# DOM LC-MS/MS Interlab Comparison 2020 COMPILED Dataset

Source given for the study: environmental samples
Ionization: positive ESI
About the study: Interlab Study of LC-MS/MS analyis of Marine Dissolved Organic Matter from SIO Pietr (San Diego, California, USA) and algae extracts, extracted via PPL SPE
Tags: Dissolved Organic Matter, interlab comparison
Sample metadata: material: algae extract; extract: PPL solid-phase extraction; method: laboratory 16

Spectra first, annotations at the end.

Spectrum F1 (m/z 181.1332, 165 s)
70.065	11 <C4H8N+>
72.081	8 <C4H10N+>
93.069	2
107.085	3
112.075	3
121.101	4 <C9H13+ (loss of CH4N2O)>
122.060	17 <C7H8NO+ (loss of C3H9N)>
123.043	2
123.080	3
130.964	3
135.080	5 <C9H11O+ (loss of CH6N2)>
135.091	2
150.091	100 <C9H12NO+ (loss of CH5N)>
153.102	8 <C8H13N2O+ (loss of C2H4)>
153.979	7
163.075	3
163.086	4
163.111	3
163.122	2
164.106	6 <C10H14NO+ (loss of NH3)>
175.961	3
181.133	81 <C10H17N2O+ (precursor)>
Spectrum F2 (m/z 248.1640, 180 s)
70.065	1 <C4H8N+>
84.959	1
94.065	1 <C6H8N+>
100.075	1 <C5H10NO+>
134.096	1 <C9H12N+>
135.104	1
146.097	1 <C10H12N+>
149.107	1
154.122	1 <C9H16NO+ (loss of C6H6O)>
158.096	1
161.083	1
172.112	5 <C12H14N+ (loss of C3H8O2)>
172.132	3 <C9H18NO2+ (loss of C6H4)>
174.091	3 <C11H12NO+ (loss of C4H10O)>
178.086	1 <C10H12NO2+ (loss of C5H10)>
184.133	1 <C10H18NO2+ (loss of C5H4)>
186.127	10 <C13H16N+ (loss of C2H6O2)>
188.107	1 <C12H14NO+ (loss of C3H8O)>
188.143	1 <C13H18N+ (loss of C2H4O2)>
196.112	1 <C14H14N+ (loss of CH8O2)>
197.120	1
212.143	15 <C15H18N+ (loss of 2 H2O)>
230.117	1
230.153	12 <C15H20NO+ (loss of H2O)>
237.908	1
248.164	100 <C15H22NO2+ (precursor)>
Spectrum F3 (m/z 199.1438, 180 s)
59.060	100 <C2H7N2+>
69.070	3
73.076	3
81.070	4 <C6H9+>
93.070	2
95.049	4
95.085	10 <C7H11+>
99.080	3
107.085	2
112.075	2
123.080	20 <C8H11O+ (loss of C2H8N2O)>
141.091	26 <C8H13O2+ (loss of C2H6N2)>
153.090	2
171.121	3
181.132	4
199.143	43 <C10H19N2O2+ (precursor)>
Spectrum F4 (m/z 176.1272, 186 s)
56.049	6 <C3H6N+>
67.054	2 <C5H7+>
69.069	5 <C5H9+>
71.049	3 <C4H7O+>
74.023	27 <C2H4NO2+>
95.085	30 <C7H11+ (loss of CH7NO3)>
112.111	100 <C7H14N+ (loss of CH2O2 + H2O)>
113.095	4 <C7H13O+ (loss of CH5NO2)>
130.065	2
130.122	82 <C7H16NO+ (loss of CH2O2)>
155.974	3
158.116	17 <C8H16NO2+ (loss of H2O)>
176.128	4 <C8H18NO3+ (precursor)>
Spectrum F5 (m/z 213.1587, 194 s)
73.076	100 <C3H9N2+>
81.069	3
84.080	2
86.096	2
95.085	9 <C7H11+>
99.080	2
101.107	2
107.085	5 <C8H11+>
123.080	16 <C8H11O+ (loss of C3H10N2O)>
126.091	4
135.080	2
141.090	19 <C8H13O2+ (loss of C3H8N2)>
149.095	2
177.090	5
195.148	13 <C11H19N2O+ (loss of H2O)>
213.159	40 <C11H21N2O2+ (precursor)>
Spectrum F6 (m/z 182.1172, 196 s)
81.070	2
98.060	2
102.948	2
108.044	2
112.966	3
119.085	2
121.101	2
122.060	2
126.054	6 <C6H8NO2+ (loss of C4H8)>
130.977	2
132.958	3
136.075	3 <C8H10NO+ (loss of C2H6O)>
136.112	2
140.070	2
147.080	4 <C10H11O+ (loss of H2O + NH3)>
149.083	2
150.091	3 <C9H12NO+ (loss of CH4O)>
155.974	6
158.973	13
164.070	2
164.106	77 <C10H14NO+ (loss of H2O)>
168.065	2
176.983	14
177.955	4
182.117	100 <C10H16NO2+ (precursor)>
Spectrum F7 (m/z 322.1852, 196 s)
55.054	10 <C4H7+>
59.049	6 <C3H7O+>
72.081	2
73.028	4
75.044	29 <C3H7O2+>
83.049	32 <C5H7O+>
84.044	3
84.080	2
85.028	3
86.096	4
95.048	2
101.059	100 <C5H9O2+>
113.095	8 <C7H13O+>
123.080	5 <C8H11O+>
125.059	7 <C7H9O2+>
126.127	3
129.054	4 <C6H9O3+>
141.091	20 <C8H13O2+>
147.065	2
164.090	4
252.871	3
286.177	3
304.158	4
304.190	9
Spectrum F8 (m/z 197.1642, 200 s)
81.069	2
85.064	21 <C5H9O+>
95.085	3
109.101	2
113.034	65
123.091	65 <C7H11N2+ (loss of C4H10O)>
133.101	4 <C10H13+ (loss of CH8N2O)>
137.059	2
137.096	3
138.091	2
151.075	2
151.111	2
161.095	3
165.102	2
179.105	4
179.153	100 <C11H19N2+ (loss of H2O)>
197.164	33 <C11H21N2O+ (precursor)>
Spectrum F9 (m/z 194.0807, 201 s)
58.065	9 <C3H8N+>
91.054	3
105.069	7 <C8H9+ (loss of C2H3NO3)>
107.085	100 <C8H11+ (loss of C2HNO3)>
133.064	42 <C9H9O+ (loss of CH3NO2)>
135.043	24 <C8H7O2+ (loss of C2H5NO)>
151.075	18 <C9H11O2+ (loss of HNCO)>
162.054	7 <C9H8NO2+ (loss of CH4O)>
162.090	4
170.972	2
176.106	6
176.143	9
177.054	15 <C10H9O3+ (loss of NH3)>
194.080	73 <C10H12NO3+ (precursor)>
Spectrum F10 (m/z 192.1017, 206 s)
133.064	2
160.075	100 <C10H10NO+ (loss of CH4O)>
192.101	21 <C11H14NO2+ (precursor)>
Spectrum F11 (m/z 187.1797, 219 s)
55.934	13
71.085	3
72.080	9 <C4H10N+>
90.947	5
99.080	8 <C6H11O+ (loss of C4H12N2)>
105.934	7
110.096	3
118.942	3
118.967	3
119.974	5
123.945	11
128.950	6
135.945	3
136.953	4
146.960	9
153.955	5
156.102	6
156.137	100 <C9H18NO+ (loss of CH5N)>
163.939	9
170.153	24 <C10H20NO+ (loss of NH3)>
181.950	15
187.180	15 <C10H23N2O+ (precursor)>
Spectrum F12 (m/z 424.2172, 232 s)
72.081	2
86.096	15 <C5H12N+>
97.101	5 <C7H13+>
107.085	8 <C8H11+>
120.080	2
125.096	10 <C8H13O+>
135.080	9 <C9H11O+>
142.122	8 <C8H16NO+>
152.107	4 <C9H14NO+>
153.091	8 <C9H13O2+>
170.117	100 <C9H16NO2+>
171.101	2
189.111	9 <C9H17O4+>
244.154	86 <C12H22NO4+>
262.164	3

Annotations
F1 (181.1332): Composition C10H17N2O+; not identified further.
F2 (248.1640): C15H22NO2+; most likely C15H21NO2 as [M+H]+. No structure assigned.
F3 (199.1438): Composition C10H19N2O2+; not identified further.
F4 (176.1272): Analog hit: 2-amino-3-hydroxynonanoic acid | CCCCCCC(O)C(N)C(=O)O | [M+H]+ | delta -14.0157 | -CH2. Likely C8H17NO3, observed as [M+H]+. Most simply one CH2 fewer (demethylated form or lower homolog), position undetermined.
F5 (213.1587): Composition C11H21N2O2+; not identified further.
F6 (182.1172): Composition C10H16NO2+; not identified further. Possibly formed in the source.
F7 (322.1852): C14H28NO7+; most likely C14H24O7 as [M+NH4]+. No structure assigned.
F8 (197.1642): Composition C11H21N2O+; not identified further.
F9 (194.0807): Composition C10H12NO3+; not identified further.
F10 (192.1017): Composition C11H14NO2+; not identified further.
F11 (187.1797): C10H23N2O+; most likely C10H22N2O as [M+H]+. No structure assigned.
F12 (424.2172): C18H34NO10+; most likely C18H33NO10 as [M+H]+. No structure assigned.
